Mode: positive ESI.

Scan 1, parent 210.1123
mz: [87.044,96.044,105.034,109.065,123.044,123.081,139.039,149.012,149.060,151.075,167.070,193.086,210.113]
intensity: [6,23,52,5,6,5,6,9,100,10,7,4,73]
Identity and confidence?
Composition C11H16NO3+; not identified further. Estimated probability 0.96. Eluted at 1.5 min.
Chance of each structure for C11H15NO3 [M+H]+: N,N-bis(2-hydroxyethyl)benzamide, O=C(c1ccccc1)N(CCO)CCO (0.21) | none of these (0.79)
Assigned peaks: m/z 87.044 C4H7O2+ | m/z 96.044 C5H6NO+ | m/z 105.034 C7H5O+ | m/z 109.065 C7H9O+ | m/z 123.044 C7H7O2+ | m/z 123.081 C8H11O+ | m/z 139.039 C7H7O3+ | m/z 149.060 C9H9O2+ | m/z 151.075 C9H11O2+ | m/z 167.070 C9H11O3+ | m/z 193.086 C11H13O3+ | m/z 210.113 precursor

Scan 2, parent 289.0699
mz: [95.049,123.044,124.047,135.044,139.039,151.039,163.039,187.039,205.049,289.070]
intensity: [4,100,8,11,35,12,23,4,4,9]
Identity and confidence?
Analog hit: Dihydrodaidzein | O=C1c2ccc(O)cc2OCC1c1ccc(O)cc1 | [M+H]+ | delta +31.9898 | +O2. Formula C15H12O6, [M+H]+. The formula is firmer than the structure. Eluted at 1.5 min.
Assigned peaks: m/z 95.049 C6H7O+ | m/z 123.044 C7H7O2+ | m/z 135.044 C8H7O2+ | m/z 139.039 C7H7O3+ | m/z 151.039 C8H7O3+ | m/z 163.039 C9H7O3+ | m/z 289.070 precursor

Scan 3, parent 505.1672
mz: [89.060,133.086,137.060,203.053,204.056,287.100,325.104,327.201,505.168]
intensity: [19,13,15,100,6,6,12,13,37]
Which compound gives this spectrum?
Level 3: C23H30O11 | [M+Na]+ | Hovetrichoside A or isomer | COc1cc(C(CO)C(OC2OC(CO)C(O)C(O)C2O)c2ccc(O)c(OC)c2)ccc1O. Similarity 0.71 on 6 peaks. Eluted at 1.6 min.
Assigned peaks: m/z 137.060 C8H9O2+ | m/z 203.053 C6H12NaO6+ | m/z 325.104 C17H18NaO5+ | m/z 505.168 precursor

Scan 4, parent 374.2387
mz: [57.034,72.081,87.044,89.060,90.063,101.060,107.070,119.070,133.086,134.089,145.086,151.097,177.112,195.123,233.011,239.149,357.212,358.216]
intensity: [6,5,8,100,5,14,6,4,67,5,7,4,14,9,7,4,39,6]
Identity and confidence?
Ion C15H36NO9+, likely [M+NH4]+ of C15H32O9; structure open. Class: Glycerolipids. Estimated probability 0.96. Eluted at 1.6 min.
Chance of each structure for C15H32O9 [M+NH4]+: 1,3-bis[2-[2-(2-hydroxyethoxy)ethoxy]ethoxy]propan-2-ol, OCCOCCOCCOCC(O)COCCOCCOCCO (0.32) | OCCOCCOCC(COCCOCCO)OCCOCCO (0.07) | OCCOCCOCCOCCOCCOCCOCC(O)CO (0.04) | none of these (0.57)
Assigned peaks: m/z 57.034 C3H5O+ | m/z 87.044 C4H7O2+ | m/z 89.060 C4H9O2+ | m/z 101.060 C5H9O2+ | m/z 107.070 C4H11O3+ | m/z 119.070 C5H11O3+ | m/z 133.086 C6H13O3+ | m/z 145.086 C7H13O3+ | m/z 151.097 C6H15O4+ | m/z 177.112 C8H17O4+ | m/z 195.123 C8H19O5+ | m/z 239.149 C10H23O6+ | m/z 357.212 C15H33O9+

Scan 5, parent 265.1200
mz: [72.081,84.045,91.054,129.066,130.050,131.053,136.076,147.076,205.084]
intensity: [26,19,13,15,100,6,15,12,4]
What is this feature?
[M+H]+ of Phenylacetylglutamine (C13H16N2O4); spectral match. NC(=O)CCC(NC(=O)Cc1ccccc1)C(=O)O. Eluted at 1.7 min.
Assigned peaks: m/z 84.045 C4H6NO+ | m/z 91.054 C7H7+ benzyl/tropylium | m/z 129.066 C5H9N2O2+ | m/z 130.050 C5H8NO3+ (piece *C(CCC(N)=O)C(=O)O) | m/z 136.076 C8H10NO+ (piece *NC(=O)Cc1ccccc1) | m/z 147.076 C5H11N2O3+ (piece *NC(CCC(N)=O)C(=O)O)

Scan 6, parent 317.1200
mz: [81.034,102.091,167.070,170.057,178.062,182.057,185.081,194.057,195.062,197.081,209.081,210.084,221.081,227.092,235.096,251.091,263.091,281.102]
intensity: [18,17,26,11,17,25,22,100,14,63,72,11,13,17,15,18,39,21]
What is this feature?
Ion C14H21O8+, likely [M+H]+ of C14H20O8; structure open. Estimated probability 0.97. Eluted at 1.7 min.
Assigned peaks: m/z 81.034 C5H5O+ | m/z 167.070 C9H11O3+ | m/z 170.057 C8H10O4+• | m/z 178.062 C10H10O3+• | m/z 182.057 C9H10O4+• | m/z 185.081 C9H13O4+ | m/z 194.057 C10H10O4+• | m/z 197.081 C10H13O4+ | m/z 209.081 C11H13O4+ | m/z 221.081 C12H13O4+ | m/z 227.092 C11H15O5+ | m/z 235.096 C13H15O4+ | m/z 251.091 C13H15O5+ | m/z 263.091 C14H15O5+ | m/z 281.102 C14H17O6+

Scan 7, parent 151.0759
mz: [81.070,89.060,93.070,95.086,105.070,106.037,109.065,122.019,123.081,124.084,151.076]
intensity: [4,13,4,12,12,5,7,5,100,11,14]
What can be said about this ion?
Composition C9H11O2+; not identified further. Estimated probability 1.00. Eluted at 1.8 min.
Assigned peaks: m/z 81.070 C6H9+ | m/z 93.070 C7H9+ | m/z 95.086 C7H11+ | m/z 105.070 C8H9+ | m/z 109.065 C7H9O+ | m/z 123.081 C8H11O+ | m/z 151.076 precursor

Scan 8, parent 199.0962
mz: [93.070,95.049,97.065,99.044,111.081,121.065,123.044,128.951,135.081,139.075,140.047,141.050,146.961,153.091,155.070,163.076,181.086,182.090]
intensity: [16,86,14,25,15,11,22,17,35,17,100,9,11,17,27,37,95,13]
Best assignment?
Composition C10H15O4+; not identified further. Estimated probability 1.00. Eluted at 1.8 min.
Assigned peaks: m/z 93.070 C7H9+ | m/z 95.049 C6H7O+ | m/z 97.065 C6H9O+ | m/z 99.044 C5H7O2+ | m/z 111.081 C7H11O+ | m/z 121.065 C8H9O+ | m/z 123.044 C7H7O2+ | m/z 135.081 C9H11O+ | m/z 139.075 C8H11O2+ | m/z 140.047 C7H8O3+• | m/z 153.091 C9H13O2+ | m/z 155.070 C8H11O3+ | m/z 163.076 C10H11O2+ | m/z 181.086 C10H13O3+

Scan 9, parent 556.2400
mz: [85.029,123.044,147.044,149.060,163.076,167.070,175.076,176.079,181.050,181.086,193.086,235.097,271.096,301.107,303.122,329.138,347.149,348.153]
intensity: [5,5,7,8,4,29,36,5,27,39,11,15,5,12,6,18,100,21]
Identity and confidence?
Ion C26H38NO12+, likely [M+NH4]+ of C26H34O12; structure open. Class: 2-arylbenzofuran flavonoids. Estimated probability 1.00. Eluted at 1.9 min.
Assigned peaks: m/z 85.029 C4H5O2+ | m/z 123.044 C7H7O2+ | m/z 147.044 C9H7O2+ | m/z 149.060 C9H9O2+ | m/z 163.076 C10H11O2+ | m/z 167.070 C9H11O3+ | m/z 175.076 C11H11O2+ | m/z 181.050 C9H9O4+ | m/z 181.086 C10H13O3+ | m/z 193.086 C11H13O3+ | m/z 235.097 C13H15O4+ | m/z 271.096 C16H15O4+ | m/z 301.107 C17H17O5+ | m/z 303.122 C17H19O5+ | m/z 329.138 C19H21O5+ | m/z 347.149 C19H23O6+

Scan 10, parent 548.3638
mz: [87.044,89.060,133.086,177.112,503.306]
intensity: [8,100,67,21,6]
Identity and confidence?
Ion C24H54NO12+, likely [M+NH4]+ of C24H50O12; structure open. Class: Organooxygen compounds. Estimated probability 0.94. Eluted at 2.0 min.
Chance of each structure for C24H50O12 [M+NH4]+: CCOCCOCCOCCOCCOCCOCCOCCOCCOCCOCCOCCO (in silico) (0.13) | none of these (0.87)
Assigned peaks: m/z 87.044 C4H7O2+ | m/z 89.060 C4H9O2+ | m/z 133.086 C6H13O3+ | m/z 177.112 C8H17O4+ | m/z 503.306 C22H47O12+

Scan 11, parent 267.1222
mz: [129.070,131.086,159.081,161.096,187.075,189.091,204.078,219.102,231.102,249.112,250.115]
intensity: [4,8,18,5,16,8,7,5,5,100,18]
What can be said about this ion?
Ion C14H19O5+, likely [M+H]+ of C14H18O5; structure open. Estimated probability 0.94. Eluted at 2.1 min.
Assigned peaks: m/z 129.070 C10H9+ | m/z 131.086 C10H11+ | m/z 159.081 C11H11O+ | m/z 161.096 C11H13O+ | m/z 187.075 C12H11O2+ | m/z 189.091 C12H13O2+ | m/z 219.102 C13H15O3+ | m/z 231.102 C14H15O3+ | m/z 249.112 C14H17O4+

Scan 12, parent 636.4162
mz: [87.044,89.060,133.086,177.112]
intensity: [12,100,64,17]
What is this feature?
Ion C28H62NO14+, likely [M+NH4]+ of C28H58O14; structure open. Class: Organooxygen compounds. Estimated probability 0.94. Eluted at 2.1 min.
Chance of each structure for C28H58O14 [M+NH4]+: CCOCCOCCOCCOCCOCCOCCOCCOCCOCCOCCOCCOCCOCCO (0.19) | OCCOCCOCCOCCOCCOCCOCCCCOCCOCCOCCOCCOCCOCCO (in silico) (0.13) | none of these (0.68)
Assigned peaks: m/z 87.044 C4H7O2+ | m/z 89.060 C4H9O2+ | m/z 133.086 C6H13O3+ | m/z 177.112 C8H17O4+

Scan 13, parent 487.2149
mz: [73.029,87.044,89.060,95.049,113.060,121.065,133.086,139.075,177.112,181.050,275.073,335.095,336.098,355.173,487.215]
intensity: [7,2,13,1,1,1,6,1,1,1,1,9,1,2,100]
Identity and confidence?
Ion C21H36NaO11+, likely [M+Na]+ of C21H36O11; structure open. Estimated probability 0.97. Eluted at 2.1 min.
Assigned peaks: m/z 73.029 C3H5O2+ | m/z 87.044 C4H7O2+ | m/z 89.060 C4H9O2+ | m/z 95.049 C6H7O+ | m/z 113.060 C6H9O2+ | m/z 121.065 C8H9O+ | m/z 133.086 C6H13O3+ | m/z 139.075 C8H11O2+ | m/z 177.112 C8H17O4+ | m/z 181.050 C9H9O4+ | m/z 275.073 C9H16NaO8+ | m/z 335.095 C11H20NaO10+ | m/z 355.173 C16H28NaO7+ | m/z 487.215 precursor

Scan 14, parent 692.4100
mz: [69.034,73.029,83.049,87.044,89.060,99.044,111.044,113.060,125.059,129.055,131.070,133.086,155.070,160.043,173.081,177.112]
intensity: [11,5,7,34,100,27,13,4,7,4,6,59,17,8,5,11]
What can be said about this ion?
Ion C30H62NO16+, likely [M+NH4]+ of C30H58O16; structure open. Estimated probability 0.97. Eluted at 2.2 min.
Assigned peaks: m/z 69.034 C4H5O+ | m/z 73.029 C3H5O2+ | m/z 83.049 C5H7O+ | m/z 87.044 C4H7O2+ | m/z 89.060 C4H9O2+ | m/z 99.044 C5H7O2+ | m/z 111.044 C6H7O2+ | m/z 113.060 C6H9O2+ | m/z 125.059 C7H9O2+ | m/z 129.055 C6H9O3+ | m/z 131.070 C6H11O3+ | m/z 133.086 C6H13O3+ | m/z 155.070 C8H11O3+ | m/z 173.081 C8H13O4+ | m/z 177.112 C8H17O4+

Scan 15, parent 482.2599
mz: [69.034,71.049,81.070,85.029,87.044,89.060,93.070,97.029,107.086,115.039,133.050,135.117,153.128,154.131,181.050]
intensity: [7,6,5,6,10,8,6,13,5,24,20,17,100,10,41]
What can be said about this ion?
Ion C21H40NO11+, likely [M+NH4]+ of C21H36O11; structure open. Estimated probability 0.99. Eluted at 2.2 min.
Chance of each structure for C21H36O11 [M+NH4]+: C=CC1(C)CCC(C(C)(C)OC2OC(COC3OCC(O)(CO)C3O)C(O)C(O)C2O)O1 (0.13) | CC1(C)C2CCC(O)(COC3OC(COC4OCC(O)(CO)C4O)C(O)C(O)C3O)C1C2 (0.04) | CC1(C)OC2(C)CCC1CC2OC1OC(COC2OCC(O)(CO)C2O)C(O)C(O)C1O (0.04) | Linalool oxide D 3-[apiosyl-(1->6)-glucoside], C=CC1(C)CCC(OC2OC(COC3OCC(O)(CO)C3O)C(O)C(O)C2O)C(C)(C)O1 (0.04) | none of these (0.75)
Assigned peaks: m/z 69.034 C4H5O+ | m/z 71.049 C4H7O+ | m/z 81.070 C6H9+ | m/z 85.029 C4H5O2+ | m/z 87.044 C4H7O2+ | m/z 89.060 C4H9O2+ | m/z 93.070 C7H9+ | m/z 97.029 C5H5O2+ | m/z 107.086 C8H11+ | m/z 115.039 C5H7O3+ | m/z 133.050 C5H9O4+ | m/z 135.117 C10H15+ | m/z 153.128 C10H17O+ | m/z 181.050 C9H9O4+

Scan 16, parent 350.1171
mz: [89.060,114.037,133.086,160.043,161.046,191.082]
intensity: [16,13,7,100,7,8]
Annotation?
Ion C16H20N3O4S+, likely [M+H]+ of C16H19N3O4S; structure open. Estimated probability 0.98. Eluted at 2.2 min.
Chance of each structure for C16H19N3O4S [M+H]+: Ampicillin, CC1(C)SC2C(NC(=O)C(N)c3ccccc3)C(=O)N2C1C(=O)O (0.30) | CC1(C)SC(C2NC(=O)C(c3ccccc3)NC2=O)NC1C(=O)O (0.13) | none of these (0.57)
Assigned peaks: m/z 114.037 C5H8NS+ | m/z 160.043 C6H10NO2S+ | m/z 191.082 C10H11N2O2+

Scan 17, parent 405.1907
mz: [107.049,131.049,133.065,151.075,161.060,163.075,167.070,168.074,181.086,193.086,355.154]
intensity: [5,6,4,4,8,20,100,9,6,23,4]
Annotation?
Composition C22H29O7+; not identified further. Estimated probability 1.00. Eluted at 2.2 min.
Assigned peaks: m/z 107.049 C7H7O+ | m/z 131.049 C9H7O+ | m/z 133.065 C9H9O+ | m/z 151.075 C9H11O2+ | m/z 161.060 C10H9O2+ | m/z 163.075 C10H11O2+ | m/z 167.070 C9H11O3+ | m/z 181.086 C10H13O3+ | m/z 193.086 C11H13O3+ | m/z 355.154 C21H23O5+

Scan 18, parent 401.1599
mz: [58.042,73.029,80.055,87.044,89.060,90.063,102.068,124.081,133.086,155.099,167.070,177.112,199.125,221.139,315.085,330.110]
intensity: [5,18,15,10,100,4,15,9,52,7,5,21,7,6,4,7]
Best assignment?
Ion C22H25O7+, likely [M+H]+ of C22H24O7; structure open. Estimated probability 0.75. Eluted at 2.2 min.
Assigned peaks: m/z 73.029 C3H5O2+ | m/z 87.044 C4H7O2+ | m/z 89.060 C4H9O2+ | m/z 133.086 C6H13O3+ | m/z 167.070 C9H11O3+ | m/z 177.112 C8H17O4+ | m/z 315.085 C17H15O6+

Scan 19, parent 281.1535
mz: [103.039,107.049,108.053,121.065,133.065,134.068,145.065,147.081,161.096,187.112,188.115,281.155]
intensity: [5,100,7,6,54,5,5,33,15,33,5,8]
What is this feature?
Composition C19H21O2+; not identified further. Estimated probability 0.98. Eluted at 2.3 min.
Assigned peaks: m/z 107.049 C7H7O+ | m/z 121.065 C8H9O+ | m/z 133.065 C9H9O+ | m/z 145.065 C10H9O+ | m/z 147.081 C10H11O+ | m/z 161.096 C11H13O+ | m/z 187.112 C13H15O+ | m/z 281.155 precursor

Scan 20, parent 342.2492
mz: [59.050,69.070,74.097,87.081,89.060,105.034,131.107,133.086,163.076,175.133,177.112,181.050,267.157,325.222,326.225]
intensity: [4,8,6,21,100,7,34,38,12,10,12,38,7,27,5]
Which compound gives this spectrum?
Ion C15H36NO7+, likely [M+NH4]+ of C15H32O7; structure open. Estimated probability 0.99. Eluted at 2.3 min.
Chance of each structure for C15H32O7 [M+NH4]+: CCCOCCOCCOCCOCCOCCOCCO (0.38) | CC(C)OCCOCCOCCOCCOCCOCCO (0.04) | none of these (0.58)
Assigned peaks: m/z 59.050 C3H7O+ | m/z 69.070 C5H9+ | m/z 87.081 C5H11O+ | m/z 89.060 C4H9O2+ | m/z 105.034 C7H5O+ | m/z 131.107 C7H15O2+ | m/z 133.086 C6H13O3+ | m/z 163.076 C10H11O2+ | m/z 175.133 C9H19O3+ | m/z 177.112 C8H17O4+ | m/z 325.222 C15H33O7+

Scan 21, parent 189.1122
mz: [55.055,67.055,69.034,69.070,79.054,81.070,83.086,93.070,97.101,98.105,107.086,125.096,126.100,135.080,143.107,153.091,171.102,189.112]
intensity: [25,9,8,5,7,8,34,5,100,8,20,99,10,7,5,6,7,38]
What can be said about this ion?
Ion C9H17O4+, likely [M+H]+ of C9H16O4; structure open. Estimated probability 0.98. Eluted at 2.3 min.
Chance of each structure for C9H16O4 [M+H]+: Azelaic acid, O=C(O)CCCCCCCC(=O)O (0.26) | 3-ethylheptanedioic acid, CCC(CCCC(=O)O)CC(=O)O (0.03) | 3,4-dimethylheptanedioic acid, CC(CCC(=O)O)C(C)CC(=O)O (0.03) | none of these (0.68)
Assigned peaks: m/z 55.055 C4H7+ | m/z 67.055 C5H7+ | m/z 69.034 C4H5O+ | m/z 69.070 C5H9+ | m/z 79.054 C6H7+ | m/z 81.070 C6H9+ | m/z 83.086 C6H11+ | m/z 93.070 C7H9+ | m/z 97.101 C7H13+ | m/z 107.086 C8H11+ | m/z 125.096 C8H13O+ | m/z 135.080 C9H11O+ | m/z 143.107 C8H15O2+ | m/z 153.091 C9H13O2+ | m/z 171.102 C9H15O3+ | m/z 189.112 precursor

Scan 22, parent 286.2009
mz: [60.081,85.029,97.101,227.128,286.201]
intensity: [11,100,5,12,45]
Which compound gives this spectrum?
Composition C15H28NO4+; not identified further. Class: Fatty Acyls. Estimated probability 1.00. Eluted at 2.4 min.
Assigned peaks: m/z 60.081 C3H10N+ | m/z 85.029 C4H5O2+ | m/z 97.101 C7H13+ | m/z 227.128 C12H19O4+ | m/z 286.201 precursor

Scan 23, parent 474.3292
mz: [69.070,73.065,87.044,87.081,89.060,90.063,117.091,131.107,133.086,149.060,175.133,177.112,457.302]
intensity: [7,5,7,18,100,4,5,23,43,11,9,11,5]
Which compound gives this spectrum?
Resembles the [M+NH4]+ spectrum of undecaethylene glycol (OCCOCCOCCOCCOCCOCCOCCOCCOCCOCCOCCO, m/z 520.3328); the precursor differs by -CH2O2. Formula C21H44O10, [M+NH4]+. Treat the relationship as a lead only. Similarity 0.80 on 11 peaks. Eluted at 2.5 min.
Assigned peaks: m/z 73.065 C4H9O+ | m/z 87.044 C4H7O2+ | m/z 87.081 C5H11O+ | m/z 89.060 C4H9O2+ | m/z 131.107 C7H15O2+ | m/z 133.086 C6H13O3+ | m/z 175.133 C9H19O3+ | m/z 177.112 C8H17O4+ | m/z 457.302 C21H45O10+

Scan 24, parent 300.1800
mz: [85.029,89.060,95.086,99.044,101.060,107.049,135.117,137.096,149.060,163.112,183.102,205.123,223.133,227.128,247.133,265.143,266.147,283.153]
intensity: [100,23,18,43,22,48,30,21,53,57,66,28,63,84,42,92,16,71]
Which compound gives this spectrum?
Lipid: CAR 8:2;O (C15H25NO5, [M+H]+). Eluted at 2.6 min.
Assigned peaks: m/z 85.029 C4H5O2+ | m/z 89.060 C4H9O2+ | m/z 95.086 C7H11+ | m/z 99.044 C5H7O2+ | m/z 101.060 C5H9O2+ | m/z 107.049 C7H7O+ | m/z 135.117 C10H15+ | m/z 137.096 C9H13O+ | m/z 149.060 C9H9O2+ | m/z 163.112 C11H15O+ | m/z 183.102 C10H15O3+ | m/z 205.123 C13H17O2+ | m/z 223.133 C13H19O3+ | m/z 227.128 C12H19O4+ | m/z 247.133 C15H19O3+ | m/z 265.143 C15H21O4+ | m/z 283.153 C15H23O5+

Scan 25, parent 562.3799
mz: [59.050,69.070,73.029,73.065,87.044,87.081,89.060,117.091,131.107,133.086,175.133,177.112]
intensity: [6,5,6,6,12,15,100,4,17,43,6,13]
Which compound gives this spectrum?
Ion C25H56NO12+, likely [M+NH4]+ of C25H52O12; structure open. Class: Organooxygen compounds. Estimated probability 0.98. Eluted at 2.6 min.
Chance of each structure for C25H52O12 [M+NH4]+: CCCOCCOCCOCCOCCOCCOCCOCCOCCOCCOCCOCCO (0.43) | CC(C)OCCOCCOCCOCCOCCOCCOCCOCCOCCOCCOCCO (0.24) | none of these (0.33)
Assigned peaks: m/z 59.050 C3H7O+ | m/z 69.070 C5H9+ | m/z 73.029 C3H5O2+ | m/z 73.065 C4H9O+ | m/z 87.044 C4H7O2+ | m/z 87.081 C5H11O+ | m/z 89.060 C4H9O2+ | m/z 117.091 C6H13O2+ | m/z 131.107 C7H15O2+ | m/z 133.086 C6H13O3+ | m/z 175.133 C9H19O3+ | m/z 177.112 C8H17O4+

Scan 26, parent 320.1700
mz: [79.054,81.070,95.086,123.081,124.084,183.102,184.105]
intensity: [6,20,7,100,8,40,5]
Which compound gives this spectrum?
Ion C14H26NO7+, likely [M+NH4]+ of C14H22O7; structure open. Estimated probability 1.00. Eluted at 2.6 min.
Chance of each structure for C14H22O7 [M+NH4]+: (3,4-diacetyloxy-5,6-dimethyloxan-2-yl)methyl acetate, CC(=O)OCC1OC(C)C(C)C(OC(C)=O)C1OC(C)=O (0.10) | CC(=O)OCC1OC(C)C(OC(C)=O)C(OC(C)=O)C1C (0.03) | none of these (0.87)
Assigned peaks: m/z 79.054 C6H7+ | m/z 81.070 C6H9+ | m/z 95.086 C7H11+ | m/z 123.081 C8H11O+ | m/z 183.102 C10H15O3+

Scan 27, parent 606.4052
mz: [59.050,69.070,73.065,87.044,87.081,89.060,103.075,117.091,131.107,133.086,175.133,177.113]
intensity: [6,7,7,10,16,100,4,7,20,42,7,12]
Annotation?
Ion C27H60NO13+, likely [M+NH4]+ of C27H56O13; structure open. Class: Organooxygen compounds. Estimated probability 0.99. Eluted at 2.6 min.
Chance of each structure for C27H56O13 [M+NH4]+: CCCOCCOCCOCCOCCOCCOCCOCCOCCOCCOCCOCCOCCO (0.28) | CC(C)OCCOCCOCCOCCOCCOCCOCCOCCOCCOCCOCCOCCO (0.24) | none of these (0.48)
Assigned peaks: m/z 59.050 C3H7O+ | m/z 69.070 C5H9+ | m/z 73.065 C4H9O+ | m/z 87.044 C4H7O2+ | m/z 87.081 C5H11O+ | m/z 89.060 C4H9O2+ | m/z 103.075 C5H11O2+ | m/z 117.091 C6H13O2+ | m/z 131.107 C7H15O2+ | m/z 133.086 C6H13O3+ | m/z 175.133 C9H19O3+ | m/z 177.113 C8H17O4+

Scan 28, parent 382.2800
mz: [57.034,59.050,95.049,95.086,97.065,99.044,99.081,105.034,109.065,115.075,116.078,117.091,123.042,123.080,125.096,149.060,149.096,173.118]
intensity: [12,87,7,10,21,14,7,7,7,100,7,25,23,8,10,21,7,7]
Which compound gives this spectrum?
Ion C18H40NO7+, likely [M+NH4]+ of C18H36O7; structure open. Class: Organooxygen compounds. Estimated probability 0.94. Eluted at 2.7 min.
Assigned peaks: m/z 57.034 C3H5O+ | m/z 59.050 C3H7O+ | m/z 95.049 C6H7O+ | m/z 95.086 C7H11+ | m/z 97.065 C6H9O+ | m/z 99.044 C5H7O2+ | m/z 99.081 C6H11O+ | m/z 105.034 C7H5O+ | m/z 109.065 C7H9O+ | m/z 115.075 C6H11O2+ | m/z 117.091 C6H13O2+ | m/z 123.080 C8H11O+ | m/z 125.096 C8H13O+ | m/z 149.060 C9H9O2+ | m/z 149.096 C10H13O+ | m/z 173.118 C9H17O3+

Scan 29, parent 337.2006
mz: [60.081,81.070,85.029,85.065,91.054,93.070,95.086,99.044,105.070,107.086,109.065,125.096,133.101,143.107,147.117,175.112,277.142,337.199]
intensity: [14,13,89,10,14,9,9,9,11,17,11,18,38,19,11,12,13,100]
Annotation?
Ion formula probably C19H29O5+. Another ion of the same compound would help confirm this. Estimated probability 0.71. Eluted at 2.7 min.
Assigned peaks: m/z 81.070 C6H9+ | m/z 85.029 C4H5O2+ | m/z 85.065 C5H9O+ | m/z 91.054 C7H7+ | m/z 93.070 C7H9+ | m/z 95.086 C7H11+ | m/z 99.044 C5H7O2+ | m/z 105.070 C8H9+ | m/z 107.086 C8H11+ | m/z 109.065 C7H9O+ | m/z 125.096 C8H13O+ | m/z 133.101 C10H13+ | m/z 143.107 C8H15O2+ | m/z 147.117 C11H15+ | m/z 175.112 C12H15O+ | m/z 277.142 C16H21O4+ | m/z 337.199 precursor

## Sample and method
Species: Homo sapiens
Mass spectrometer: Q Exactive
Extract: ethanol-water (9:1)
Material: feces
Time: day 4
Method: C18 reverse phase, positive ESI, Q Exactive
